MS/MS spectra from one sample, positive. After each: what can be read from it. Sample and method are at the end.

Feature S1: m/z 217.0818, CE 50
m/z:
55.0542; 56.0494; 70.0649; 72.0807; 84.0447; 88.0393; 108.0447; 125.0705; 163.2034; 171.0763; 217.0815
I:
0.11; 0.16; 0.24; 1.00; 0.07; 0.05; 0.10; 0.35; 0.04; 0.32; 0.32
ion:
C4H7+; C3H6N+; C4H8N+; C4H10N+; C4H6NO+; C3H6NO2+; C6H6NO+; C6H9N2O+; -; C7H11N2O3+; C8H13N2O5+ (precursor)
What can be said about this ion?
The ion is C8H13N2O5+. Possibly formed in the source. Observed at 714 s.

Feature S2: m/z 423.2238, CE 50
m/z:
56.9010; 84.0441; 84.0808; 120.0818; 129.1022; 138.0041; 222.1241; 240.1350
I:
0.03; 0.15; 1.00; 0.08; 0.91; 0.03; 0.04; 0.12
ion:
-; C4H6NO+; C5H10N+; -; C6H13N2O+; -; -; C11H18N3O3+
What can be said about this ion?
Likely formula C20H30N4O6 ([M+H]+, ion C20H31N4O6+). Observed at 723 s.
Possible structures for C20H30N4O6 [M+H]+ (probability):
  Glu-Lys-Phe, NCCCCC(NC(=O)C(N)CCC(=O)O)C(=O)NC(Cc1ccccc1)C(=O)O: 0.45
  Lys-Glu-Phe, NCCCCC(N)C(=O)NC(CCC(=O)O)C(=O)NC(Cc1ccccc1)C(=O)O: 0.04
  none of these: 0.51

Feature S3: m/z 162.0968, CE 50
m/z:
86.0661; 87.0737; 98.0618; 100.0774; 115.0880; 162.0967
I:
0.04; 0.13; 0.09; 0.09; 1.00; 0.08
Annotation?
Not annotated. Observed at 729 s.

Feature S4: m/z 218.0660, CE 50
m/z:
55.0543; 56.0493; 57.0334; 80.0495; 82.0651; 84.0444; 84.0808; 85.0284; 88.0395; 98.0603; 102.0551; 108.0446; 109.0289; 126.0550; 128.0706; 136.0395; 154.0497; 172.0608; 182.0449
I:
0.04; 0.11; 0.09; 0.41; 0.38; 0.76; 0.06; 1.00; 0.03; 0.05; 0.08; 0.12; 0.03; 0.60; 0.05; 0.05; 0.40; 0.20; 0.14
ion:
-; C3H6N+; C3H5O+; C5H6N+; C5H8N+; C4H6NO+; C5H10N+; C4H5O2+; -; C5H8NO+; C4H8NO2+; C6H6NO+; -; C6H8NO2+; C6H10NO2+; C7H6NO2+; C7H8NO3+; C7H10NO4+; C8H8NO4+
Best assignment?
The ion is C8H12NO6+. Class: Carboxylic acids and derivatives. Observed at 759 s.

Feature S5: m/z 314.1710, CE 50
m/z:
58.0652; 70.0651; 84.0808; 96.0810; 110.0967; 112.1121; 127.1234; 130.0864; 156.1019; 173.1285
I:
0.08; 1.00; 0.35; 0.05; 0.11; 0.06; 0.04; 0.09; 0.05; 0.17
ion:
C3H8N+; C4H8N+; C5H10N+; C6H10N+; C7H12N+; C7H14N+; C7H15N2+; C6H12NO2+; C8H14NO2+; C8H17N2O2+
Which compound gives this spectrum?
Likely formula C14H23N3O5 ([M+H]+, ion C14H24N3O5+). Observed at 761 s.

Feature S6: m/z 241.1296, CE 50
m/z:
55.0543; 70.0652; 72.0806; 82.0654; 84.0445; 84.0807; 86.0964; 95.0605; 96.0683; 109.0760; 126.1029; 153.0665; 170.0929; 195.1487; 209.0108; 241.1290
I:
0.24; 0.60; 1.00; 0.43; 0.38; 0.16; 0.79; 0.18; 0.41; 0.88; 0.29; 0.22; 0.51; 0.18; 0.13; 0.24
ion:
C4H7+; C4H8N+; C4H10N+; C5H8N+; C4H6NO+; C5H10N+; C5H12N+; C5H7N2+; -; C6H9N2+; C6H12N3+; C7H9N2O2+; C7H12N3O2+; -; -; C10H17N4O3+ (precursor)
Best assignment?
Likely formula C10H16N4O3 ([M+H]+, ion C10H17N4O3+). Observed at 764 s.
Possible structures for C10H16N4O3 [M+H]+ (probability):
  Anserine, Cn1cncc1CC(NC(=O)CCN)C(=O)O: 0.30
  CC(NC(=O)C(N)Cc1cncn1C)C(=O)O: 0.08
  CC(N)C(=O)NC(Cc1cncn1C)C(=O)O: 0.05
  Cn1cnc(CC(N)C(=O)OC(=O)CCN)c1: 0.04
  none of these: 0.53

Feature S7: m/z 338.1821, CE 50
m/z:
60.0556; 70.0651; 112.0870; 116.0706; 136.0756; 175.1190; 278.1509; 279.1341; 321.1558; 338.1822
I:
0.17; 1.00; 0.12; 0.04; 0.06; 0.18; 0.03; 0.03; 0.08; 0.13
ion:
-; C4H8N+; C5H10N3+; -; C8H10NO+; C6H15N4O2+; -; -; C15H21N4O4+; C15H24N5O4+ (precursor)
Identity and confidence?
The ion is C15H24N5O4+. Class: Carboxylic acids and derivatives. Observed at 782 s.

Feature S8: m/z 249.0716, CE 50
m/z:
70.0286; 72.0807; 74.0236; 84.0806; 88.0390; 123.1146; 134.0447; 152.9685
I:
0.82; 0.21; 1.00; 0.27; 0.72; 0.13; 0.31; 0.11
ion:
C3H4NO+; C4H10N+; C2H4NO2+; C5H10N+; C3H6NO2+; -; C4H8NO4+; -
Identity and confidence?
[M+H]+ of C8H12N2O7. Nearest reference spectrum Aspartyl-Aspartate, NC(CC(=O)O)C(=O)NC(CC(=O)O)C(=O)O; the fit is partial, so an isomer is as likely. (Organic acids and derivatives / Carboxylic acids and derivatives). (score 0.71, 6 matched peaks). Observed at 797 s.

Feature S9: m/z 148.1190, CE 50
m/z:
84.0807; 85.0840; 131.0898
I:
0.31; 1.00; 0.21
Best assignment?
Unknown. Observed at 804 s.

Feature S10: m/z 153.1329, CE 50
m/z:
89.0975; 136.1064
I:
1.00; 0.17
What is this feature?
No confident match or formula. Observed at 804 s.

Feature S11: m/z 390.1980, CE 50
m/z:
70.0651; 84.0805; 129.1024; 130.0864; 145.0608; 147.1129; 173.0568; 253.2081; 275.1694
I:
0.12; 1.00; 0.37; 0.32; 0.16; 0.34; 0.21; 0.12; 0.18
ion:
C4H8N+; C5H10N+; C6H13N2O+; C6H12NO2+; C5H9N2O3+; C6H15N2O2+; -; -; -
Best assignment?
Likely formula C15H27N5O7 ([M+H]+, ion C15H28N5O7+). Class: Polypeptides. Observed at 805 s.

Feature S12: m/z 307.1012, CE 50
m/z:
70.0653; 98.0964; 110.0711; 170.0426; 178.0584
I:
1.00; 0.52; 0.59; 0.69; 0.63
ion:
C4H8N+; C6H12N+; C5H8N3+; C5H9NNaO4+; C6H9N3NaO2+
Which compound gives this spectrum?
Likely formula C11H16N4O5 ([M+Na]+, ion C11H16N4NaO5+). Class: Carboxylic acids and derivatives. Another ion of the same compound would help confirm this. Observed at 811 s.

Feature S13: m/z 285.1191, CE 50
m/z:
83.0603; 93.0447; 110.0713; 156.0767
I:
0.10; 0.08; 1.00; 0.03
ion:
C4H7N2+; C5H5N2+; C5H8N3+; -
Annotation?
Likely formula C11H16N4O5 ([M+H]+, ion C11H17N4O5+). Observed at 812 s.
Possible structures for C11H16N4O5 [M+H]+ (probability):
  Glutamylhistidine, NC(CCC(=O)O)C(=O)NC(Cc1c[nH]cn1)C(=O)O: 0.23
  none of these: 0.77

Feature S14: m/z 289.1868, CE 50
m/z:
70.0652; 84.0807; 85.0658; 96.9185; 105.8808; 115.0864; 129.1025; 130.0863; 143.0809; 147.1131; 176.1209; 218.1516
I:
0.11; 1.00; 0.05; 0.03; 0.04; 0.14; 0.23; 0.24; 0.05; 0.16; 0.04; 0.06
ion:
C4H8N+; C5H10N+; -; -; -; C5H11N2O+; C6H13N2O+; C6H12NO2+; C6H11N2O2+; C6H15N2O2+; -; -
Annotation?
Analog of alanylprolyllysine (CC(N)C(=O)N1CCCC1C(=O)NC(CCCCN)C(=O)O); mass difference -26.0157, -C2H2. Formula C12H24N4O4, [M+H]+. Treat the relationship as a lead only. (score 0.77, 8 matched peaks). Observed at 815 s.

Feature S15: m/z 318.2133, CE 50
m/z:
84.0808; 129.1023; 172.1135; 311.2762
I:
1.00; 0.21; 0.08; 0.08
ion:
C5H10N+; C6H13N2O+; -; -
Best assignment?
The ion is C13H28N5O4+. Another ion of the same compound would help confirm this. Observed at 831 s.

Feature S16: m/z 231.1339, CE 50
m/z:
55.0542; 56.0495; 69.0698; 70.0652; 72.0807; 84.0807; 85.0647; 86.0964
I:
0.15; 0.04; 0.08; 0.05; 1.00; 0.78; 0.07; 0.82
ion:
C4H7+; -; C5H9+; C4H8N+; C4H10N+; C5H10N+; C5H9O+; C5H12N+
What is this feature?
The ion is C10H19N2O4+. Class: Carboxylic acids and derivatives. Observed at 838 s.

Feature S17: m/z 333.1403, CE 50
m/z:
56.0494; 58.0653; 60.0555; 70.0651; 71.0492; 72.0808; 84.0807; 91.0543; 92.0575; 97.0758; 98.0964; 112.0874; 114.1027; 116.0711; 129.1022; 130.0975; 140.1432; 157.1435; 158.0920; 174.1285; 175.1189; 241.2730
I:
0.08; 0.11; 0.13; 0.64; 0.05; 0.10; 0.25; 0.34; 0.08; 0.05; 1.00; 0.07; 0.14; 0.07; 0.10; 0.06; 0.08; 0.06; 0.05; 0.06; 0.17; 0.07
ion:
C3H6N+; C3H8N+; -; C4H8N+; C4H7O+; C4H10N+; C5H10N+; C7H7+; -; C5H9N2+; C6H12N+; C5H10N3+; C5H12N3+; C5H10NO2+; C6H13N2O+; C5H12N3O+; C9H18N+; -; C6H12N3O2+; -; C6H15N4O2+; -
What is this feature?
Level 4: C12H20N4O7 | [M+H]+. Observed at 852 s.

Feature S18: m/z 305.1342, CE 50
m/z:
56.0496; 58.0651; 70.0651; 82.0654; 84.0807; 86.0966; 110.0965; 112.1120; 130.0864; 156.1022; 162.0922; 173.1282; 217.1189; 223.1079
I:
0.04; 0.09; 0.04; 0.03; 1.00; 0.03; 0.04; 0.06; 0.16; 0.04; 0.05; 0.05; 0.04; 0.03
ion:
-; C3H8N+; C4H8N+; -; C5H10N+; -; -; C7H14N+; C6H12NO2+; -; C10H12NO+; C8H17N2O2+; -; -
Best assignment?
Likely formula C12H20N2O7 ([M+H]+, ion C12H21N2O7+). Observed at 857 s.
Possible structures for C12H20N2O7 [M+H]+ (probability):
  CC(=O)NC(CCCCNC(CC(=O)O)C(=O)O)C(=O)O: 0.24
  none of these: 0.76

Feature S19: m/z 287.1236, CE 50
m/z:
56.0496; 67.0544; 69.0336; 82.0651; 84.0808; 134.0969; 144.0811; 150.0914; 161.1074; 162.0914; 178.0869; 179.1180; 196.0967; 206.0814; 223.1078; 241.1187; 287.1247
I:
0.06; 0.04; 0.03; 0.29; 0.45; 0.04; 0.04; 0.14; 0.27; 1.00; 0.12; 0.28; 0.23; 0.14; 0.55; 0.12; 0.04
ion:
C3H6N+; C5H7+; -; C5H8N+; C5H10N+; -; -; C9H12NO+; C10H13N2+; C10H12NO+; C10H12NO2+; C10H15N2O+; C10H14NO3+; C11H12NO3+; C11H15N2O3+; C11H17N2O4+; C12H19N2O6+ (precursor)
Best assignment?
The ion is C12H19N2O6+. Class: Carboxylic acids and derivatives. Observed at 858 s.
Possible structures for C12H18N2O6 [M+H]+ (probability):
  NC(CCCCn1c(CO)cc(O)c1C(=O)O)C(=O)O (in silico): 0.11
  none of these: 0.89

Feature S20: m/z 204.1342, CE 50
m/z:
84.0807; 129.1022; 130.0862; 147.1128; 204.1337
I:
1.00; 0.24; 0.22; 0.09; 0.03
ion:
C5H10N+; C6H13N2O+; C6H12NO2+; C6H15N2O2+; C8H18N3O3+ (precursor)
Which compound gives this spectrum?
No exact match. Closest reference: N2-Formyl Lysine, NCCCCC(N=CO)C(=O)O ([M+H]+ 175.1077), shifted by +29.0265 (+CH3N). Formula C8H17N3O3, [M+H]+. Observed at 859 s.

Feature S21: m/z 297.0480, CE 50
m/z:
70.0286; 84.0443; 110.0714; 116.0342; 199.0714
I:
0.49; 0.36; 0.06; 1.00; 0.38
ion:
C3H4NO+; C4H6NO+; -; C4H6NO3+; C8H11N2O4+
Identity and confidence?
Ion formula probably C8H14N2O8P+. Observed at 865 s.
Possible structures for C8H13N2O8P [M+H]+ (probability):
  O=C1CCC(C(=O)NC(COP(=O)(O)O)C(=O)O)N1 (in silico): 0.16
  none of these: 0.84

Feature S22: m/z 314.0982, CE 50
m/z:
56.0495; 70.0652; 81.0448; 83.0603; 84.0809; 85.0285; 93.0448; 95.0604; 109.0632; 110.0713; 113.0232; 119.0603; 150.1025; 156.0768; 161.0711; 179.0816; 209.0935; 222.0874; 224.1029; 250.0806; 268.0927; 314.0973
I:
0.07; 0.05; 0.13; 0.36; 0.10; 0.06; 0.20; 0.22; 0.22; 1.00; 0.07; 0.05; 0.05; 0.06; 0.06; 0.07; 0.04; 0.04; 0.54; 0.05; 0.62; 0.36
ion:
C3H6N+; C4H8N+; C4H5N2+; C4H7N2+; C5H10N+; C4H5O2+; C5H5N2+; C5H7N2+; C5H7N3+•; C5H8N3+; C5H5O3+; C7H7N2+; C8H12N3+; C6H10N3O2+; C9H9N2O+; C9H11N2O2+; -; C10H12N3O3+; C10H14N3O3+; -; C11H14N3O5+; C12H16N3O7+ (precursor)
Annotation?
Likely formula C12H15N3O7 ([M+H]+, ion C12H16N3O7+). Class: Carboxylic acids and derivatives. Observed at 874 s.

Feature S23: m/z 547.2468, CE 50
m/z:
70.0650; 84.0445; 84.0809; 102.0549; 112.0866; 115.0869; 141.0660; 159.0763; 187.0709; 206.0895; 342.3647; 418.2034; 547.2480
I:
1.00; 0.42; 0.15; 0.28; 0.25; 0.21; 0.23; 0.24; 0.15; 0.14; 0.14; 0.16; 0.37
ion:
C4H8N+; C4H6NO+; C5H10N+; C4H8NO2+; C5H10N3+; C5H11N2O+; C6H9N2O2+; C6H11N2O3+; C7H11N2O4+; -; -; C15H28N7O7+; C20H35N8O10+ (precursor)
What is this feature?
Likely formula C20H34N8O10 ([M+H]+, ion C20H35N8O10+). Observed at 876 s.

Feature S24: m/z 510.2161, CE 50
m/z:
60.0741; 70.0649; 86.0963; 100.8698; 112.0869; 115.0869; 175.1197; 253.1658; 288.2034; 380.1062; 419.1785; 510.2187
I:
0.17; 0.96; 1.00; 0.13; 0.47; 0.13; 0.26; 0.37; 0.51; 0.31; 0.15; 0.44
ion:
-; C4H8N+; C5H12N+; -; C5H10N3+; C5H11N2O+; C6H15N4O2+; C12H21N4O2+; C12H26N5O3+; C12H22N5O5S2+; C17H31N4O4S2+; C18H36N7O6S2+ (precursor)
What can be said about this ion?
Likely formula C18H35N7O6S2 ([M+H]+, ion C18H36N7O6S2+). Observed at 885 s.
Possible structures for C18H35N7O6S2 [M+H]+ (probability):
  CC(C)CC(N)C(=O)NC(CCCNC(=N)N)C(=O)NC(CSSCC(N)C(=O)O)C(=O)O (in silico): 0.14
  CCC(C)C(N)C(=O)NC(CCCNC(=N)N)C(=O)NC(CSSCC(N)C(=O)O)C(=O)O (in silico): 0.07
  none of these: 0.79

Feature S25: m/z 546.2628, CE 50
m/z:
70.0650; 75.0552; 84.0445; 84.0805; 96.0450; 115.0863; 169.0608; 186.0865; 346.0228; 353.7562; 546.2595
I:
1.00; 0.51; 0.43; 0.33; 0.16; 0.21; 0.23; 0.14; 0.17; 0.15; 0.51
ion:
C4H8N+; C2H7N2O+; C4H6NO+; C5H10N+; -; C5H11N2O+; C7H9N2O3+; C7H12N3O3+; -; -; C29H33FN7O3+ (precursor)
Which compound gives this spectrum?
Level 4: C29H32FN7O3 | [M+H]+. Observed at 898 s.

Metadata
Mass spectrometer: Thermo Orbitrap Exploris 240
Run type: pooled QC
This injection: material: Bacterial cells
Dataset: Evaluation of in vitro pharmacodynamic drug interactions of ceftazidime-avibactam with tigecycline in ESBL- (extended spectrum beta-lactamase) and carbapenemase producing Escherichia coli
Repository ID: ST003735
